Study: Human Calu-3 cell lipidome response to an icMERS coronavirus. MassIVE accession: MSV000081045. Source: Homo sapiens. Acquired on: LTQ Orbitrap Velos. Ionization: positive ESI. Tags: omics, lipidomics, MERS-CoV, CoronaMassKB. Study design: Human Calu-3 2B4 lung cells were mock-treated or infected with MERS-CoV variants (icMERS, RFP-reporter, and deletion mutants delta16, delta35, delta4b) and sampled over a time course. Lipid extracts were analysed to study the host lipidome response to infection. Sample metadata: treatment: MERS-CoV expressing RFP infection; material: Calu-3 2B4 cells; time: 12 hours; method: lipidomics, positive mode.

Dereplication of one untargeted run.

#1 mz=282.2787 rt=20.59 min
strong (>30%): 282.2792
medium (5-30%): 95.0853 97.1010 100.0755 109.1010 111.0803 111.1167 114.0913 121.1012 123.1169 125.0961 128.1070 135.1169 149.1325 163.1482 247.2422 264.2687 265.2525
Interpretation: [M+H]+ of FA 18:1 amide, C18H35NO; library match, given at the level the spectrum supports.
Peak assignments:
  95.0853 C7H11+
  97.1010 C7H13+
  100.0755 C5H10NO+
  109.1010 C8H13+
  111.0803 C7H11O+
  111.1167 C8H15+
  114.0913 C6H12NO+
  121.1012 C9H13+
  123.1169 C9H15+
  125.0961 C8H13O+
  128.1070 C7H14NO+
  135.1169 C10H15+
  149.1325 C11H17+
  247.2422 C18H31+ (loss of H2O + NH3)
  265.2525 C18H33O+ (loss of NH3)
  282.2792 precursor

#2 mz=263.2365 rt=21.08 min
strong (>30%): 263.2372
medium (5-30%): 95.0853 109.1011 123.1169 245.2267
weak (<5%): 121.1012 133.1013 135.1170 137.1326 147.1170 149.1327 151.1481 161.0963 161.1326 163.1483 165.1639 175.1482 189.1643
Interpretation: The ion is C18H31O+.
Peak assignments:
  95.0853 C7H11+
  109.1011 C8H13+
  121.1012 C9H13+
  123.1169 C9H15+
  133.1013 C10H13+
  135.1170 C10H15+
  137.1326 C10H17+
  147.1170 C11H15+
  149.1327 C11H17+
  151.1481 C11H19+
  161.1326 C12H17+
  163.1483 C12H19+
  165.1639 C12H21+ (loss of C6H10O)
  175.1482 C13H19+ (loss of C5H12O)
  189.1643 C14H21+ (loss of C4H10O)
  245.2267 C18H29+ (loss of H2O)
  263.2372 precursor

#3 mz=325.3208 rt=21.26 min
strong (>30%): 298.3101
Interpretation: Best ion formula, uncertain: C20H41N2O+.
Peak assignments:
  298.3101 C19H40NO+ (loss of HCN)

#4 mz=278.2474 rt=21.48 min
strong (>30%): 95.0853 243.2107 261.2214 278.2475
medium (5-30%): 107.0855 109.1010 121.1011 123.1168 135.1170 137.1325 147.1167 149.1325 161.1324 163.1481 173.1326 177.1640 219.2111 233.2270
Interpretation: The ion is C18H32NO+.
Peak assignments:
  95.0853 C7H11+
  107.0855 C8H11+
  109.1010 C8H13+
  121.1011 C9H13+
  123.1168 C9H15+
  135.1170 C10H15+
  137.1325 C10H17+
  147.1167 C11H15+
  149.1325 C11H17+
  161.1324 C12H17+
  163.1481 C12H19+
  177.1640 C13H21+
  219.2111 C16H27+ (loss of C2H5NO)
  233.2270 C17H29+ (loss of CH3NO)
  243.2107 C18H27+ (loss of H2O + NH3)
  261.2214 C18H29O+ (loss of NH3)
  278.2475 precursor

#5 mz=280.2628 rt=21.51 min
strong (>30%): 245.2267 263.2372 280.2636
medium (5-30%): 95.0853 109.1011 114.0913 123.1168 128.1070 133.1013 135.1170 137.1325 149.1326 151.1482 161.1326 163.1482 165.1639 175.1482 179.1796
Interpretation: The ion is C18H34NO+.
Peak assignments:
  95.0853 C7H11+
  109.1011 C8H13+
  114.0913 C6H12NO+
  123.1168 C9H15+
  128.1070 C7H14NO+
  133.1013 C10H13+
  135.1170 C10H15+
  137.1325 C10H17+
  149.1326 C11H17+
  151.1482 C11H19+
  163.1482 C12H19+
  165.1639 C12H21+
  179.1796 C13H23+
  245.2267 C18H29+ (loss of H2O + NH3)
  263.2372 C18H31O+ (loss of NH3)
  280.2636 precursor

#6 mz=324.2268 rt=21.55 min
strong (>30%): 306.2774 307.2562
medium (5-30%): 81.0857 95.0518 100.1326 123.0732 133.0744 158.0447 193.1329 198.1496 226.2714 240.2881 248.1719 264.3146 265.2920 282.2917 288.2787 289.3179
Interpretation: No annotation.

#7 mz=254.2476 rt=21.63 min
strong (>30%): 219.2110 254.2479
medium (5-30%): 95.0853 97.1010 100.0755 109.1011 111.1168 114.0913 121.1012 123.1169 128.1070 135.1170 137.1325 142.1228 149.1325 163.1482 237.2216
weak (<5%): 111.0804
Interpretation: Ion C16H32NO+, likely [M+H]+ of C16H31NO; structure open.
Peak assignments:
  95.0853 C7H11+
  97.1010 C7H13+
  100.0755 C5H10NO+
  109.1011 C8H13+
  111.0804 C7H11O+
  111.1168 C8H15+
  114.0913 C6H12NO+
  121.1012 C9H13+
  123.1169 C9H15+
  128.1070 C7H14NO+
  135.1170 C10H15+
  137.1325 C10H17+
  142.1228 C8H16NO+
  219.2110 C16H27+ (loss of H2O + NH3)
  237.2216 C16H29O+ (loss of NH3)
  254.2479 precursor

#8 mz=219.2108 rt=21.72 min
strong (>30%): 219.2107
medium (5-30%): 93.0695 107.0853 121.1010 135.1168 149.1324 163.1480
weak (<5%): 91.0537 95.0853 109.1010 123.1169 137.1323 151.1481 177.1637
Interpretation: The ion is C16H27+.
Peak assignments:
  91.0537 C7H7+
  93.0695 C7H9+
  95.0853 C7H11+
  107.0853 C8H11+
  109.1010 C8H13+
  121.1010 C9H13+ (loss of C7H14)
  123.1169 C9H15+ (loss of C7H12)
  135.1168 C10H15+ (loss of C6H12)
  137.1323 C10H17+ (loss of C6H10)
  149.1324 C11H17+ (loss of C5H10)
  151.1481 C11H19+ (loss of C5H8)
  163.1480 C12H19+ (loss of C4H8)
  177.1637 C13H21+ (loss of C3H6)
  219.2107 precursor

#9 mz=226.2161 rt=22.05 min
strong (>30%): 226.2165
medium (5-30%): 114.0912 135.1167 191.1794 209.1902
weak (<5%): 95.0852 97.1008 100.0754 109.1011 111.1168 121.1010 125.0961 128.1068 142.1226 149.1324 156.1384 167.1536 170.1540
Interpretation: The ion is C14H28NO+. Class: Fatty Acyls.
Peak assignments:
  95.0852 C7H11+
  97.1008 C7H13+
  100.0754 C5H10NO+
  109.1011 C8H13+
  111.1168 C8H15+
  114.0912 C6H12NO+
  121.1010 C9H13+
  125.0961 C8H13O+
  128.1068 C7H14NO+ (loss of C7H14)
  142.1226 C8H16NO+ (loss of C6H12)
  149.1324 C11H17+ (loss of C3H11NO)
  156.1384 C9H18NO+ (loss of C5H10)
  170.1540 C10H20NO+ (loss of C4H8)
  191.1794 C14H23+ (loss of H2O + NH3)
  209.1902 C14H25O+ (loss of NH3)
  226.2165 precursor

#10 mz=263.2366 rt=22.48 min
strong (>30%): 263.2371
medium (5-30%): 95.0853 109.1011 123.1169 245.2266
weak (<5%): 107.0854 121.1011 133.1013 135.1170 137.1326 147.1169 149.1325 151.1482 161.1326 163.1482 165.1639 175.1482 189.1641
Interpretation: The ion is C18H31O+. Class: Fatty Acyls.
Peak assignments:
  95.0853 C7H11+
  107.0854 C8H11+
  109.1011 C8H13+
  121.1011 C9H13+
  123.1169 C9H15+
  133.1013 C10H13+
  135.1170 C10H15+
  137.1326 C10H17+
  147.1169 C11H15+
  149.1325 C11H17+
  151.1482 C11H19+
  161.1326 C12H17+
  163.1482 C12H19+
  165.1639 C12H21+ (loss of C6H10O)
  175.1482 C13H19+ (loss of C5H12O)
  189.1641 C14H21+ (loss of C4H10O)
  245.2266 C18H29+ (loss of H2O)
  263.2371 precursor

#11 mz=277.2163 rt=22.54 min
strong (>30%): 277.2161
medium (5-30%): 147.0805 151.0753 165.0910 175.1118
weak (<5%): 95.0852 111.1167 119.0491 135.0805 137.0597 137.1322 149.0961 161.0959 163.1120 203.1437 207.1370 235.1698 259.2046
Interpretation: The ion is C18H29O2+.
Peak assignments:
  95.0852 C7H11+
  111.1167 C8H15+
  119.0491 C8H7O+
  135.0805 C9H11O+
  137.0597 C8H9O2+
  137.1322 C10H17+
  147.0805 C10H11O+
  149.0961 C10H13O+
  151.0753 C9H11O2+
  161.0959 C11H13O+
  163.1120 C11H15O+
  165.0910 C10H13O2+
  175.1118 C12H15O+
  259.2046 C18H27O+ (loss of H2O)
  277.2161 precursor

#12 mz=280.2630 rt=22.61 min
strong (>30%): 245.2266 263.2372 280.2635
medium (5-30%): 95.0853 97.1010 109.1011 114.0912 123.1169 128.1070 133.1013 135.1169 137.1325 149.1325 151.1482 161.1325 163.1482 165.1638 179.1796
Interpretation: The ion is C18H34NO+.
Peak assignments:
  95.0853 C7H11+
  97.1010 C7H13+
  109.1011 C8H13+
  114.0912 C6H12NO+
  123.1169 C9H15+
  128.1070 C7H14NO+
  133.1013 C10H13+
  135.1169 C10H15+
  137.1325 C10H17+
  149.1325 C11H17+
  151.1482 C11H19+
  163.1482 C12H19+
  165.1638 C12H21+
  179.1796 C13H23+
  245.2266 C18H29+ (loss of H2O + NH3)
  263.2372 C18H31O+ (loss of NH3)
  280.2635 precursor

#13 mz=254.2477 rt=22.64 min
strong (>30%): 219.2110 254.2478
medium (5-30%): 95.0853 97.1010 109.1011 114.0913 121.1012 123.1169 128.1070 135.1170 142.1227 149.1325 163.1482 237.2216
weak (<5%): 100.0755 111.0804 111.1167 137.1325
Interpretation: Ion C16H32NO+, likely [M+H]+ of C16H31NO; structure open. Class: Fatty Acyls.
Peak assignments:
  95.0853 C7H11+
  97.1010 C7H13+
  100.0755 C5H10NO+
  109.1011 C8H13+
  111.0804 C7H11O+
  111.1167 C8H15+
  114.0913 C6H12NO+
  121.1012 C9H13+
  123.1169 C9H15+
  128.1070 C7H14NO+
  135.1170 C10H15+
  137.1325 C10H17+
  142.1227 C8H16NO+
  219.2110 C16H27+ (loss of H2O + NH3)
  237.2216 C16H29O+ (loss of NH3)
  254.2478 precursor

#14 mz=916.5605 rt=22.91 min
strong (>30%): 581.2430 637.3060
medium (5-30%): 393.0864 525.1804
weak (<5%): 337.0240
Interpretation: No annotation.

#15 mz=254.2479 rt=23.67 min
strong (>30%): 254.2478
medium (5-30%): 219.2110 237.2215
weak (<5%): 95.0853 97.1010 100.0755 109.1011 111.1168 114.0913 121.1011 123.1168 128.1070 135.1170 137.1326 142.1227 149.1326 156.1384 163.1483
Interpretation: Ion C16H32NO+, likely [M+H]+ of C16H31NO; structure open.
Peak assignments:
  95.0853 C7H11+
  97.1010 C7H13+
  100.0755 C5H10NO+
  109.1011 C8H13+
  111.1168 C8H15+
  114.0913 C6H12NO+
  121.1011 C9H13+
  123.1168 C9H15+
  128.1070 C7H14NO+
  135.1170 C10H15+
  137.1326 C10H17+
  142.1227 C8H16NO+
  156.1384 C9H18NO+ (loss of C7H14)
  219.2110 C16H27+ (loss of H2O + NH3)
  237.2215 C16H29O+ (loss of NH3)
  254.2478 precursor

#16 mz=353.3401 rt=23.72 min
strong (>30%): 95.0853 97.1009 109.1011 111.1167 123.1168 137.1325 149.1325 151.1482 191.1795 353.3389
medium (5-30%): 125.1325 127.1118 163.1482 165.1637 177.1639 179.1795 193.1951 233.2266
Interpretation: Ion C23H45O2+, likely [M+H]+ of C23H44O2; structure open.
Peak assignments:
  95.0853 C7H11+
  97.1009 C7H13+
  109.1011 C8H13+
  111.1167 C8H15+
  123.1168 C9H15+
  125.1325 C9H17+
  127.1118 C8H15O+
  137.1325 C10H17+
  149.1325 C11H17+
  151.1482 C11H19+
  163.1482 C12H19+
  165.1637 C12H21+
  177.1639 C13H21+
  179.1795 C13H23+
  191.1795 C14H23+
  193.1951 C14H25+
  353.3389 precursor

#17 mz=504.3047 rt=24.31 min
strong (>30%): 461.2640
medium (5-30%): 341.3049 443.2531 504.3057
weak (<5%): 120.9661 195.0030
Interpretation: LPE 18:0, C23H48NO7P, [M+Na]+ (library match). Branching and the place of the chain on the backbone are not determined.
Peak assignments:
  195.0030 C3H9NaO6P+
  341.3049 C21H41O3+
  443.2531 C21H41NaO6P+ (loss of C2H7NO)
  461.2640 C21H43NaO7P+ (loss of C2H5N)
  504.3057 precursor

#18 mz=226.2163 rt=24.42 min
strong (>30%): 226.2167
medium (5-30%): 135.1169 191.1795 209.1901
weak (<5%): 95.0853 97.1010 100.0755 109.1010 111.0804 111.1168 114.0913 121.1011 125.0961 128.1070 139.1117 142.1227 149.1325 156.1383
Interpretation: The ion is C14H28NO+.
Peak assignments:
  95.0853 C7H11+
  97.1010 C7H13+
  100.0755 C5H10NO+
  109.1010 C8H13+
  111.0804 C7H11O+
  111.1168 C8H15+
  114.0913 C6H12NO+
  121.1011 C9H13+
  125.0961 C8H13O+
  128.1070 C7H14NO+ (loss of C7H14)
  139.1117 C9H15O+ (loss of C5H13N)
  142.1227 C8H16NO+ (loss of C6H12)
  149.1325 C11H17+ (loss of C3H11NO)
  156.1383 C9H18NO+ (loss of C5H10)
  191.1795 C14H23+ (loss of H2O + NH3)
  209.1901 C14H25O+ (loss of NH3)
  226.2167 precursor

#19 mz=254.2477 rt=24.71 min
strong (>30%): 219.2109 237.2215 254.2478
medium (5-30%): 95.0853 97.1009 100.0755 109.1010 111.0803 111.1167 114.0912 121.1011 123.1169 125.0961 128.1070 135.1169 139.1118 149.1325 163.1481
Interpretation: Ion C16H32NO+, likely [M+H]+ of C16H31NO; structure open. Class: Fatty Acyls.
Peak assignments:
  95.0853 C7H11+
  97.1009 C7H13+
  100.0755 C5H10NO+
  109.1010 C8H13+
  111.0803 C7H11O+
  111.1167 C8H15+
  114.0912 C6H12NO+
  121.1011 C9H13+
  123.1169 C9H15+
  125.0961 C8H13O+
  128.1070 C7H14NO+
  135.1169 C10H15+
  139.1118 C9H15O+
  219.2109 C16H27+ (loss of H2O + NH3)
  237.2215 C16H29O+ (loss of NH3)
  254.2478 precursor

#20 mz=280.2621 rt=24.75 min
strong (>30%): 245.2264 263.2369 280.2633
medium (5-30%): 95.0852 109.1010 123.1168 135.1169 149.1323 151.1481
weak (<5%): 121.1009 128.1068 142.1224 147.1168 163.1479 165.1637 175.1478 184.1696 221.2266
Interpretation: The ion is C18H34NO+.
Peak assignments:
  95.0852 C7H11+
  109.1010 C8H13+
  121.1009 C9H13+
  123.1168 C9H15+
  128.1068 C7H14NO+
  135.1169 C10H15+
  142.1224 C8H16NO+
  147.1168 C11H15+
  149.1323 C11H17+
  151.1481 C11H19+
  163.1479 C12H19+
  165.1637 C12H21+
  184.1696 C11H22NO+ (loss of C7H12)
  221.2266 C16H29+ (loss of C2H5NO)
  245.2264 C18H29+ (loss of H2O + NH3)
  263.2369 C18H31O+ (loss of NH3)
  280.2633 precursor

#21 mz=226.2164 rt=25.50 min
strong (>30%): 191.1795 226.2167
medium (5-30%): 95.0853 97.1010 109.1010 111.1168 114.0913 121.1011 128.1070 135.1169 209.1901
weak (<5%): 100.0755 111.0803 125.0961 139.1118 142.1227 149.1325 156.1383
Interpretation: The ion is C14H28NO+.
Peak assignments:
  95.0853 C7H11+
  97.1010 C7H13+
  100.0755 C5H10NO+
  109.1010 C8H13+
  111.0803 C7H11O+
  111.1168 C8H15+
  114.0913 C6H12NO+
  121.1011 C9H13+
  125.0961 C8H13O+
  128.1070 C7H14NO+ (loss of C7H14)
  139.1118 C9H15O+ (loss of C5H13N)
  142.1227 C8H16NO+ (loss of C6H12)
  149.1325 C11H17+ (loss of C3H11NO)
  156.1383 C9H18NO+ (loss of C5H10)
  191.1795 C14H23+ (loss of H2O + NH3)
  209.1901 C14H25O+ (loss of NH3)
  226.2167 precursor

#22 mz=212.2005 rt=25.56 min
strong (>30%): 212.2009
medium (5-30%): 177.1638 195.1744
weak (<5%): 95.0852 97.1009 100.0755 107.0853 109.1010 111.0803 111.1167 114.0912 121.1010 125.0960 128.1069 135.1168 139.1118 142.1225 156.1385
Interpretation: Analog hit: delta-Tridecalactone | CCCCCCCCC1CCCC(=O)O1 | [M+H]+ | delta -0.9840 | +HN -O. So [M+H]+ of C13H25NO. Most simply O replaced by NH (such as acid to amide), position undetermined. The link is tentative.
Peak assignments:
  95.0852 C7H11+
  97.1009 C7H13+
  100.0755 C5H10NO+
  107.0853 C8H11+
  109.1010 C8H13+
  111.1167 C8H15+
  114.0912 C6H12NO+ (loss of C7H14)
  125.0960 C8H13O+ (loss of C5H13N)
  128.1069 C7H14NO+ (loss of C6H12)
  135.1168 C10H15+ (loss of C3H11NO)
  139.1118 C9H15O+ (loss of C4H11N)
  142.1225 C8H16NO+ (loss of C5H10)
  156.1385 C9H18NO+ (loss of C4H8)
  177.1638 C13H21+ (loss of H2O + NH3)
  195.1744 C13H23O+ (loss of NH3)
  212.2009 precursor

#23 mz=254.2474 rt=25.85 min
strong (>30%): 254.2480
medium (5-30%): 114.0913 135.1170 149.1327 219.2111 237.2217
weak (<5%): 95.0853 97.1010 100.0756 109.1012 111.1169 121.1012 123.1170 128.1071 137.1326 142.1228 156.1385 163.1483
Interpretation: Ion C16H32NO+, likely [M+H]+ of C16H31NO; structure open.
Peak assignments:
  95.0853 C7H11+
  97.1010 C7H13+
  100.0756 C5H10NO+
  109.1012 C8H13+
  111.1169 C8H15+
  114.0913 C6H12NO+
  121.1012 C9H13+
  123.1170 C9H15+
  128.1071 C7H14NO+
  135.1170 C10H15+
  137.1326 C10H17+
  142.1228 C8H16NO+
  156.1385 C9H18NO+ (loss of C7H14)
  219.2111 C16H27+ (loss of H2O + NH3)
  237.2217 C16H29O+ (loss of NH3)
  254.2480 precursor

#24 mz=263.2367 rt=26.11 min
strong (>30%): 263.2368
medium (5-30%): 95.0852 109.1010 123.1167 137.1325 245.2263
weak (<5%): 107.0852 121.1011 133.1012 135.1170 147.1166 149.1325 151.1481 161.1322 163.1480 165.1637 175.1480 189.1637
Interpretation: The ion is C18H31O+.
Peak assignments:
  95.0852 C7H11+
  107.0852 C8H11+
  109.1010 C8H13+
  121.1011 C9H13+
  123.1167 C9H15+
  133.1012 C10H13+
  135.1170 C10H15+
  137.1325 C10H17+
  147.1166 C11H15+
  149.1325 C11H17+
  151.1481 C11H19+
  161.1322 C12H17+
  163.1480 C12H19+
  165.1637 C12H21+ (loss of C6H10O)
  175.1480 C13H19+ (loss of C5H12O)
  189.1637 C14H21+ (loss of C4H10O)
  245.2263 C18H29+ (loss of H2O)
  263.2368 precursor

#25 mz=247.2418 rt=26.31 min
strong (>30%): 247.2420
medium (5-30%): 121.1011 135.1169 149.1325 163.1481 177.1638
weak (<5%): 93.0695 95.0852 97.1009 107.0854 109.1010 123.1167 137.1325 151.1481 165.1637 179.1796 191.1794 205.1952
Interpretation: The ion is C18H31+.
Peak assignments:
  93.0695 C7H9+
  95.0852 C7H11+
  97.1009 C7H13+
  107.0854 C8H11+
  109.1010 C8H13+
  121.1011 C9H13+
  123.1167 C9H15+
  135.1169 C10H15+
  137.1325 C10H17+
  149.1325 C11H17+ (loss of C7H14)
  151.1481 C11H19+ (loss of C7H12)
  163.1481 C12H19+ (loss of C6H12)
  165.1637 C12H21+ (loss of C6H10)
  177.1638 C13H21+ (loss of C5H10)
  179.1796 C13H23+ (loss of C5H8)
  191.1794 C14H23+ (loss of C4H8)
  205.1952 C15H25+ (loss of C3H6)
  247.2420 precursor

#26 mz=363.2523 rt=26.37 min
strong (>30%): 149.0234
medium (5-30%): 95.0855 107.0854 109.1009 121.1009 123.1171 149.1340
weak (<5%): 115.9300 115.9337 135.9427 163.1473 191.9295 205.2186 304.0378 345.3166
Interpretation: Ion C22H35O4+, likely [M+H]+ of C22H34O4; structure open.
Peak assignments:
  95.0855 C7H11+
  107.0854 C8H11+
  109.1009 C8H13+
  121.1009 C9H13+
  123.1171 C9H15+
  149.0234 C8H5O3+

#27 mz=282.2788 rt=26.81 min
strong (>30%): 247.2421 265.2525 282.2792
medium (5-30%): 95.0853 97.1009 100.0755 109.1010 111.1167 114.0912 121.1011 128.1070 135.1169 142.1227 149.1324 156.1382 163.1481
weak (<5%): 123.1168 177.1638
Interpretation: [M+H]+ of FA 18:1 amide, C18H35NO; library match, given at the level the spectrum supports.
Peak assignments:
  95.0853 C7H11+
  97.1009 C7H13+
  100.0755 C5H10NO+
  109.1010 C8H13+
  111.1167 C8H15+
  114.0912 C6H12NO+
  121.1011 C9H13+
  123.1168 C9H15+
  128.1070 C7H14NO+
  135.1169 C10H15+
  142.1227 C8H16NO+
  149.1324 C11H17+
  156.1382 C9H18NO+
  247.2421 C18H31+ (loss of H2O + NH3)
  265.2525 C18H33O+ (loss of NH3)
  282.2792 precursor

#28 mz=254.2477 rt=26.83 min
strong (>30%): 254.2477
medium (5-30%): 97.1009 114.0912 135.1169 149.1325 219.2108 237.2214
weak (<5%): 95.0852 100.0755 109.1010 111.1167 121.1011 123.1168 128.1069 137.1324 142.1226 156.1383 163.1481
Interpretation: Ion C16H32NO+, likely [M+H]+ of C16H31NO; structure open.
Peak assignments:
  95.0852 C7H11+
  97.1009 C7H13+
  100.0755 C5H10NO+
  109.1010 C8H13+
  111.1167 C8H15+
  114.0912 C6H12NO+
  121.1011 C9H13+
  123.1168 C9H15+
  128.1069 C7H14NO+
  135.1169 C10H15+
  137.1324 C10H17+
  142.1226 C8H16NO+
  156.1383 C9H18NO+ (loss of C7H14)
  219.2108 C16H27+ (loss of H2O + NH3)
  237.2214 C16H29O+ (loss of NH3)
  254.2477 precursor

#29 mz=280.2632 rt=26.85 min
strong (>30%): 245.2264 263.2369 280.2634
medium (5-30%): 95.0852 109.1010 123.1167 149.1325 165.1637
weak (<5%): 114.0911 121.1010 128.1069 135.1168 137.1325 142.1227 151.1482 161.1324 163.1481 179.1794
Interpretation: The ion is C18H34NO+.
Peak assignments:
  95.0852 C7H11+
  109.1010 C8H13+
  114.0911 C6H12NO+
  121.1010 C9H13+
  123.1167 C9H15+
  128.1069 C7H14NO+
  135.1168 C10H15+
  137.1325 C10H17+
  142.1227 C8H16NO+
  149.1325 C11H17+
  151.1482 C11H19+
  163.1481 C12H19+
  165.1637 C12H21+
  179.1794 C13H23+
  245.2264 C18H29+ (loss of H2O + NH3)
  263.2369 C18H31O+ (loss of NH3)
  280.2634 precursor
